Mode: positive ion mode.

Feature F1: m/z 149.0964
strong (>30%): 73.0657 [C4H9O+ (loss of C6H4)] 79.0551 [C6H7+ (loss of C4H6O)] 93.0707 [C7H9+ (loss of C3H4O)] 107.0862 [C8H11+ (loss of C2H2O)] 121.1018 [C9H13+ (loss of CO)] 131.0862 [C10H11+ (loss of H2O)] 149.0966 [C10H13O+ precursor]
medium (5-30%): 59.0502 [C3H7O+ (loss of C7H6)] 81.0708 [C6H9+ (loss of C4H4O)] 91.0550 [C7H7+ (loss of C3H6O)] 105.0705 [C8H9+ (loss of C2H4O)] 121.0289 121.0654 [C8H9O+ (loss of C2H4)] 131.0497
Best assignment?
Ion formula C10H13O+; adduct and structure open. RT 893 s.

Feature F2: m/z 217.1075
strong (>30%): 111.0447 [C6H7O2+] 155.0708 [C8H11O3+ (loss of C2H6O2)] 173.0815 [C8H13O4+ (loss of C2H4O)] 217.1074 [C10H17O5+ precursor]
medium (5-30%): 55.0552 [C4H7+] 69.0708 [C5H9+] 83.0500 [C5H7O+] 89.0605 [C4H9O2+] 101.0604 [C5H9O2+] 111.1175 [C8H15+] 121.1018 [C9H13+ (loss of CH4O5)] 129.0553 [C6H9O3+ (loss of C4H8O2)] 135.1174 199.0969 [C10H15O4+ (loss of H2O)]
Annotation?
Ion formula C10H17O5+; adduct and structure open. RT 893 s.

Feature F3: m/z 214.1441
strong (>30%): 116.0712 [C5H10NO2+ (loss of C6H10O)]
medium (5-30%): 70.0661 [C4H8N+] 71.0864 [C5H11+] 85.0656 [C5H9O+] 99.0812 [C6H11O+] 121.0290 121.1018 [C9H13+ (loss of C2H7NO3)] 122.1051 150.1000 167.1072 [C10H15O2+ (loss of CH5NO)] 168.1109 168.1387 [C10H18NO+ (loss of CH2O2)] 196.1061 214.1445 [C11H20NO3+ precursor]
Identity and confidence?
C11H20NO3+; most likely C11H19NO3 as [M+H]+. No structure assigned. Likely class: Carboxylic acids and derivatives. RT 894 s.

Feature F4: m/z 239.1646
strong (>30%): 109.0655 [C7H9O+] 109.1019 [C8H13+] 113.0603 [C6H9O2+] 119.0861 [C9H11+] 121.1018 [C9H13+] 123.0810 [C8H11O+] 161.1331 [C12H17+ (loss of C2H6O3)] 175.1487 [C13H19+ (loss of CH2O2 + H2O)] 179.1073 [C11H15O2+ (loss of C3H8O)] 185.1331 [C14H17+ (loss of 3 H2O)] 193.1230 203.1438 [C14H19O+ (loss of 2 H2O)] 221.1540 [C14H21O2+ (loss of H2O)]
medium (5-30%): 221.1185
Which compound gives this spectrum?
Level 3: related to the [M+H]+ ion of 7-methylidene-10-oxo-4-propan-2-ylundec-5-enoic acid, C=C(C=CC(CCC(=O)O)C(C)C)CCC(C)=O, with -CH2 (-14.0157 Da). So [M+H]+ of C14H22O3. The scaffold is a hypothesis. RT 894 s.

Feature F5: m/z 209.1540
strong (>30%): 93.0707 [C7H9+] 107.0862 [C8H11+] 121.1018 [C9H13+ (loss of C4H8O2)] 131.0861 [C10H11+ (loss of C3H10O2)] 135.0809 [C9H11O+ (loss of C4H10O)] 135.1173 [C10H15+ (loss of C3H6O2)] 149.0968 [C10H13O+ (loss of C3H8O)] 149.1330 [C11H17+ (loss of C2H4O2)] 163.1123 [C11H15O+ (loss of C2H6O)] 173.1331 [C13H17+ (loss of 2 H2O)] 191.1075 191.1437 [C13H19O+ (loss of H2O)] 209.1541 [C13H21O2+ precursor]
medium (5-30%): 95.0863 [C7H11+]
What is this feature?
Ion formula C13H21O2+; adduct and structure open. RT 895 s.
Ranked candidates for C13H20O2 [M+H]+: CC(=O)C=CC12OC1(C)CCCC2(C)C (11%); 3,3,5-trimethyl-4-[(E)-3-oxobut-1-enyl]cyclohexan-1-one, CC(=O)C=CC1C(C)CC(=O)CC1(C)C (3%); something else (86%)

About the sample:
Source given for the study: C57BL/6
Instrument: Q-Exactive
Study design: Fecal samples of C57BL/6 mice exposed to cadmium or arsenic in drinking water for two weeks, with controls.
Method: nanoLC Q-Exactive positive DDA
Project: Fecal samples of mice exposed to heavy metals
